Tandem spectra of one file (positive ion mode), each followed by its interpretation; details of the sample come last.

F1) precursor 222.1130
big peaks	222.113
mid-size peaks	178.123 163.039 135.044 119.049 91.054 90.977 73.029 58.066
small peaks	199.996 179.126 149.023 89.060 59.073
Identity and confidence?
Ion formula C12H16NO3+; adduct and structure open. (p = 1.00). Retention 75 s.
Ranked candidates for C12H16NO3 [M]+: C[N+](C)(C)CC(=O)c1ccc(C(=O)O)cc1 (in silico) 0.09 | C[N+](C)(C)C(C(=O)O)C(=O)c1ccccc1 (in silico) 0.07 | something else 0.84
Annotated peaks: 222.113 precursor | 178.123 C11H16NO+ loss of CO2 | 163.039 C9H7O3+ loss of C3H9N | 149.023 C8H5O3+ loss of C4H11N | 135.044 C8H7O2+ loss of C4H9NO | 119.049 C8H7O+ | 91.054 C7H7+ | 73.029 C3H5O2+ | 58.066 C3H8N+

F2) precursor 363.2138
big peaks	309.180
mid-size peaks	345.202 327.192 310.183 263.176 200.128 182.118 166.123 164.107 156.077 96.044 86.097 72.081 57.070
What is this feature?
Likely formula C16H30N2O7 ([M+H]+, ion C16H31N2O7+). (p = 0.96). Retention 70 s.
Annotated peaks: 345.202 C16H29N2O6+ loss of H2O | 327.192 C16H27N2O5+ loss of 2 H2O | 309.180 C16H25N2O4+ loss of 3 H2O | 263.176 C15H23N2O2+ | 200.128 C10H18NO3+ | 182.118 C10H16NO2+ | 166.123 C10H16NO+ | 164.107 C10H14NO+ | 96.044 C5H6NO+ | 86.097 C5H12N+ | 72.081 C4H10N+ | 57.070 C4H9+

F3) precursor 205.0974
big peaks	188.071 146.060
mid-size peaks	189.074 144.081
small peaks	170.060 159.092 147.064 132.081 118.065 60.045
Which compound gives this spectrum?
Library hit: Tryptophan; C11H12N2O2; [M+H]+; NC(Cc1c[nH]c2ccccc12)C(=O)O. Alternative with the same formula: O=C(O)CNCc1c[nH]c2ccccc12. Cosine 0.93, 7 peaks. Retention 70 s.
Annotated peaks: 188.071 C11H10NO2+ loss of NH3 | 170.060 C11H8NO+ loss of H2O + NH3 | 159.092 C10H11N2+ loss of CH2O2 | 146.060 C9H8NO+ loss of C2H5NO | 144.081 C10H10N+ loss of CH3NO2 | 132.081 C9H10N+ loss of C2H3NO2 | 118.065 C8H8N+ loss of C3H5NO2

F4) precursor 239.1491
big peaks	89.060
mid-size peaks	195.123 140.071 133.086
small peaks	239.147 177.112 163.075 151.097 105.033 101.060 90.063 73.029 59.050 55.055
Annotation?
Ion formula C10H23O6+; adduct and structure open. Likely class: Organooxygen compounds. May be an in-source fragment. (p = 1.00). Retention 74 s.
Annotated peaks: 239.147 precursor | 195.123 C8H19O5+ loss of C2H4O | 177.112 C8H17O4+ loss of C2H6O2 | 151.097 C6H15O4+ loss of C4H8O2 | 133.086 C6H13O3+ | 105.033 C7H5O+ | 101.060 C5H9O2+ | 89.060 C4H9O2+ | 73.029 C3H5O2+

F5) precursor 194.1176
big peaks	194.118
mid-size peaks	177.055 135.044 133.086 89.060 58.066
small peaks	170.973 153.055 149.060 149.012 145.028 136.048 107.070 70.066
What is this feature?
Ion formula C11H16NO2+; adduct and structure open. (p = 0.93). Retention 62 s.
Ranked candidates for C11H16NO2 [M]+: (4-carboxyphenyl)methyl-trimethylazanium, C[N+](C)(C)Cc1ccc(C(=O)O)cc1 0.10 | something else 0.90
Annotated peaks: 194.118 precursor | 149.060 C9H9O2+ loss of C2H7N | 135.044 C8H7O2+ loss of C3H9N | 70.066 C4H8N+ | 58.066 C3H8N+

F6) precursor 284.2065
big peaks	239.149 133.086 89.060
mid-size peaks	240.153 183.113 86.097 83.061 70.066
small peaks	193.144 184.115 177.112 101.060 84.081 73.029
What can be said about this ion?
Ion formula C12H30NO6+; adduct and structure open. Likely class: Organooxygen compounds. (p = 0.98). Retention 75 s.
Annotated peaks: 239.149 C10H23O6+ loss of C2H7N | 193.144 C9H21O4+ loss of C3H9NO2 | 133.086 C6H13O3+ | 101.060 C5H9O2+ | 89.060 C4H9O2+ | 73.029 C3H5O2+

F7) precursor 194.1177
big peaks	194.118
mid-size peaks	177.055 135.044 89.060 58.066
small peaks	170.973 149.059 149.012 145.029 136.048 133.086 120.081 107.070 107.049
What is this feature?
Ion formula C11H16NO2+; adduct and structure open. (p = 0.93). Retention 72 s.
Ranked candidates for C11H16NO2 [M]+: (4-carboxyphenyl)methyl-trimethylazanium, C[N+](C)(C)Cc1ccc(C(=O)O)cc1 0.10 | something else 0.90
Annotated peaks: 194.118 precursor | 135.044 C8H7O2+ loss of C3H9N | 120.081 C8H10N+ loss of C3H6O2 | 107.049 C7H7O+ loss of C4H9NO | 58.066 C3H8N+

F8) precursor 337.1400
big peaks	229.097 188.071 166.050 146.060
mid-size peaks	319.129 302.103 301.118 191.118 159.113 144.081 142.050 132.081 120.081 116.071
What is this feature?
Likely formula C16H20N2O6 ([M+H]+, ion C16H21N2O6+). (p = 0.93). Retention 64 s.
Annotated peaks: 319.129 C16H19N2O5+ loss of H2O | 302.103 C16H16NO5+ loss of H2O + NH3 | 301.118 C16H17N2O4+ loss of 2 H2O | 229.097 C13H13N2O2+ | 191.118 C11H15N2O+ | 188.071 C11H10NO2+ | 166.050 C8H8NO3+ | 159.113 C7H15N2O2+ | 146.060 C9H8NO+ | 144.081 C10H10N+ | 142.050 C6H8NO3+ | 132.081 C9H10N+ | 120.081 C8H10N+ | 116.071 C5H10NO2+

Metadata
Sample origin: Mus musculus
Instrument: Q Exactive
Strain: C57BL/6N
Method: C18 UHPLC, Q Exactive, positive mode
Material: feces
Dataset: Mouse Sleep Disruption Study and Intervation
Tags: Sleep Disruption
